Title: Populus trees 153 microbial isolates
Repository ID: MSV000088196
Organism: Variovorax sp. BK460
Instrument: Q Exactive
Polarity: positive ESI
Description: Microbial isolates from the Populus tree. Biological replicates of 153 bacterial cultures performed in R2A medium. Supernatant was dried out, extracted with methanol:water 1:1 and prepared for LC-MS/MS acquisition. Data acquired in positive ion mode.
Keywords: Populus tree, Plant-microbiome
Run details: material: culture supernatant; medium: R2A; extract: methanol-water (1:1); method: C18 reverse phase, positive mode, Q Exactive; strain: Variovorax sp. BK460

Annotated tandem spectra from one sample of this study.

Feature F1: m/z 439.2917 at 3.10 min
strong (>30%): 326.2074 [C16H28N3O4+] 229.1547 [C11H21N2O3+] 211.1441 [C11H19N2O2+] 183.1492 [C10H19N2O+] 182.0812 [C9H12NO3+]
medium (5-30%): 439.2916 [C22H39N4O5+ (precursor)] 327.2109 231.1128 [C13H15N2O2+] 165.0546 [C9H9O3+] 136.0757 [C8H10NO+] 126.0549 [C6H8NO2+] 120.0808 [C8H10N+]
weak (<5%): 230.1584 212.1477 195.1127 184.1525
Call: Ion C22H39N4O5+, likely [M+H]+ of C22H38N4O5; structure open. Class: Polypeptides. Estimated probability 0.97.
Possible structures for C22H38N4O5 [M+H]+ (probability): 9% CC(C)CC(N)C(=O)N1CCCC1C(=O)N1CCCC1C(=O)NC(CC(C)C)C(=O)O; 7% CCC(C)C(N)C(=O)N1CCCC1C(=O)N1CCCC1C(=O)NC(CC(C)C)C(=O)O (in silico); 4% CCC(C)C(NC(=O)C1CCCN1C(=O)C1CCCN1C(=O)C(N)CC(C)C)C(=O)O (in silico); 4% CCC(C)C(N)C(=O)N1CCCC1C(=O)N1CCCC1C(=O)NC(C(=O)O)C(C)CC (in silico); 76% not listed

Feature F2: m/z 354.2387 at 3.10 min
strong (>30%): 354.2388 [C18H32N3O4+ (precursor)] 257.1860 [C13H25N2O3+ loss of C5H7NO] 223.1442 [C12H19N2O2+] 195.1492 [C11H19N2O+] 167.1544 [C10H19N2+]
medium (5-30%): 224.1476 201.1234 [C9H17N2O3+] 196.1526 192.1019 [C11H14NO2+] 168.1576
weak (<5%): 258.1892 248.9005 241.1549 241.1162 211.1441 162.0913 120.0808
Call: Ion C18H32N3O4+, likely [M+H]+ of C18H31N3O4; structure open. Class: Carboxylic acids and derivatives. Estimated probability 0.92.

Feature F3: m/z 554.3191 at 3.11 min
strong (>30%): 326.2074 [C16H28N3O4+] 229.1547 [C11H21N2O3+]
medium (5-30%): 327.2112
weak (<5%): 201.1234 195.1129 129.1023 126.0550 120.0808 [C8H10N+]
Call: Ion C26H44N5O8+, likely [M+H]+ of C26H43N5O8; structure open. Class: Polypeptides. Estimated probability 0.92.
Possible structures for C26H43N5O8 [M+H]+ (probability): 8% CCC(C)C(NC(=O)C1CCCN1C(=O)C1CCCN1C(=O)C(NC(=O)C(N)CC(=O)O)C(C)CC)C(=O)O (in silico); 3% CCC(C)C(NC(=O)C(N)CC(=O)O)C(=O)N1CCCC1C(=O)N1CCCC1C(=O)NC(CC(C)C)C(=O)O (in silico); 89% not listed

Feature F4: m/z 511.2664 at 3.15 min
strong (>30%): 511.2664 [C26H35N6O5+ (precursor)]
medium (5-30%): 476.2293 [C26H30N5O4+ loss of H2O + NH3] 364.1981 [C17H26N5O4+] 346.1875 [C17H24N5O3+] 326.2075 [C16H28N3O4+] 283.1545 269.1286 [C16H17N2O2+] 243.1129 [C14H15N2O2+] 215.1179 [C13H15N2O+] 199.1190 [C8H15N4O2+]
weak (<5%): 493.2563 [C26H33N6O4+ loss of H2O] 408.1931 [C23H26N3O4+] 399.2348 329.1604 [C17H21N4O3+] 261.1713 [C14H21N4O+] 158.1176 [C8H16NO2+] 120.0807 [C8H10N+] 112.0758 [C6H10NO+]
Call: Ion C26H35N6O5+, likely [M+H]+ of C26H34N6O5; structure open. Class: Polypeptides. Estimated probability 0.99.

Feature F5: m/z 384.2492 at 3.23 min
strong (>30%): 225.1599 [C12H21N2O2+] 112.0757 [C6H10NO+]
medium (5-30%): 384.2493 [C19H34N3O5+ (precursor)] 343.0127 299.0226 285.1212 253.1547 [C13H21N2O3+] 245.1861 [C12H25N2O3+] 235.1442 [C13H19N2O2+] 207.1493 [C12H19N2O+] 197.1649 [C11H21N2O+] 179.1543 [C11H19N2+]
weak (<5%): 366.2392 315.0172 226.1635 120.0808 113.0791
Call: Ion C19H34N3O5+, likely [M+H]+ of C19H33N3O5; structure open. Class: Carboxylic acids and derivatives. Estimated probability 0.98.

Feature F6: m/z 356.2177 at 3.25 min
strong (>30%): 197.1284 [C10H17N2O2+] 132.1019 [C6H14NO2+]
medium (5-30%): 225.1234 [C11H17N2O3+] 211.1805 [C12H23N2O+] 198.1319 129.0658 [C5H9N2O2+]
weak (<5%): 183.1855 133.1051
Call: Ion C17H30N3O5+, likely [M+H]+ of C17H29N3O5; structure open. Estimated probability 0.91.

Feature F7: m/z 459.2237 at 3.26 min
strong (>30%): 196.0757 [C13H10NO+] 185.1073 [C12H13N2+] 158.0965 [C11H12N+]
medium (5-30%): 459.2244 [C23H31N4O6+ (precursor)] 342.1450 [C18H20N3O4+] 325.1186 [C18H17N2O4+] 314.1500 [C17H20N3O3+] 285.1082 [C12H17N2O6+] 257.1132 [C11H17N2O5+] 229.1184 [C10H17N2O4+] 213.1019 [C13H13N2O+] 184.0758 [C12H10NO+] 170.0600 [C11H8NO+] 168.0807 [C12H10N+] 159.0996 159.0922 [C10H11N2+] 156.0809 [C11H10N+] 118.0862 [C5H12NO2+]
Call: Ion C23H31N4O6+, likely [M+H]+ of C23H30N4O6; structure open. Class: Carboxylic acids and derivatives. Estimated probability 1.00.

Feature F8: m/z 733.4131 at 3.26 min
strong (>30%): 503.2502 [C25H35N4O7+] 453.2709 340.1868 [C16H26N3O5+] 211.1442 [C11H19N2O2+] 183.1493 [C10H19N2O+]
medium (5-30%): 733.4138 [C36H57N6O10+ (precursor)] 620.3295 [C30H46N5O9+] 616.3342 [C31H46N5O8+] 588.3394 [C30H46N5O7+] 475.2555 425.2760 324.2281 [C17H30N3O3+] 306.2177 [C17H28N3O2+] 293.1131 [C14H17N2O5+] 281.1496 [C14H21N2O4+] 265.1182 [C13H17N2O4+] 243.1341 [C11H19N2O4+] 118.0862 [C5H12NO2+]
Call: Ion C36H57N6O10+, likely [M+H]+ of C36H56N6O10; structure open. Class: Polypeptides. Estimated probability 0.97.

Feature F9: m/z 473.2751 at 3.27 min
strong (>30%): 473.2759 [C25H37N4O5+ (precursor)] 376.2231 [C20H30N3O4+ loss of C5H7NO] 279.1703 [C15H23N2O3+] 245.1285 [C14H17N2O2+] 217.1336 [C13H17N2O+] 198.0760 [C9H12NO4+] 120.0808 [C8H10N+]
medium (5-30%): 377.2267 360.1918 [C19H26N3O4+] 342.1812 [C19H24N3O3+] 297.1444 [C14H21N2O5+] 263.1389 [C14H19N2O3+] 229.1547 [C11H21N2O3+] 195.1128 [C10H15N2O2+] 167.1180 [C9H15N2O+] 126.0549 [C6H8NO2+]
weak (<5%): 280.1738 246.1318
Call: Ion C25H37N4O5+, likely [M+H]+ of C25H36N4O5; structure open. Class: Polypeptides. Estimated probability 0.99.
Possible structures for C25H36N4O5 [M+H]+ (probability): 6% CCC(C)C(NC(=O)C(Cc1ccccc1)NC(=O)C1CCCN1C(=O)C1CCCN1)C(=O)O (in silico); 5% CC(C)CC(NC(=O)C(Cc1ccccc1)NC(=O)C1CCCN1C(=O)C1CCCN1)C(=O)O (in silico); 89% not listed

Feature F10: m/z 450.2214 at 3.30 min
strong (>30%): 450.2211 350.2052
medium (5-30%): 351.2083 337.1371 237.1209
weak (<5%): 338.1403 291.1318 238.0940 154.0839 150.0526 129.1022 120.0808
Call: Unassigned.

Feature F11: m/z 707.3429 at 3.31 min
strong (>30%): 348.1590 213.1234 [C10H17N2O3+]
medium (5-30%): 422.1746 [C20H28N3O5S+] 360.1920 295.1113 267.1164 245.1286 [C14H17N2O2+] 201.1234 [C9H17N2O3+] 116.0707 [C5H10NO2+]
weak (<5%): 495.2266 477.2169 467.2334 349.1609 275.1060 217.1336 [C13H17N2O+] 214.1272 173.1285 120.0478 [C4H10NOS+]
Call: Ion C33H51N6O9S+, likely [M+H]+ of C33H50N6O9S; structure open. Class: Polypeptides. Estimated probability 0.90.
Possible structures for C33H50N6O9S [M+H]+ (probability): 11% CC(C)C(NC(=O)C(N)C(C)O)C(=O)NC(CCS(C)=O)C(=O)NC(Cc1ccccc1)C(=O)N1CCCC1C(=O)N1CCCC1C(=O)O (in silico); 89% not listed

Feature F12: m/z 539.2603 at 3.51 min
strong (>30%): 495.2715 [C26H35N6O4+ loss of CO2]
medium (5-30%): 539.2611 [C27H35N6O6+ (precursor)] 496.2747 478.2449 [C26H32N5O4+ loss of CH3NO2] 436.2231 [C25H30N3O4+] 348.2032 [C17H26N5O3+] 346.1877 [C17H24N5O3+] 339.1703 [C20H23N2O3+] 330.1922 313.1670 [C17H21N4O2+] 285.1710 270.1238 [C15H16N3O2+] 243.1494 [C15H19N2O+] 243.1131 [C14H15N2O2+] 215.1181 [C13H15N2O+] 183.1241 [C8H15N4O+] 141.1023 [C7H13N2O+]
weak (<5%): 140.0818 [C6H10N3O+]
Call: Ion C27H35N6O6+, likely [M+H]+ of C27H34N6O6; structure open. Class: Carboxylic acids and derivatives. Estimated probability 0.95.
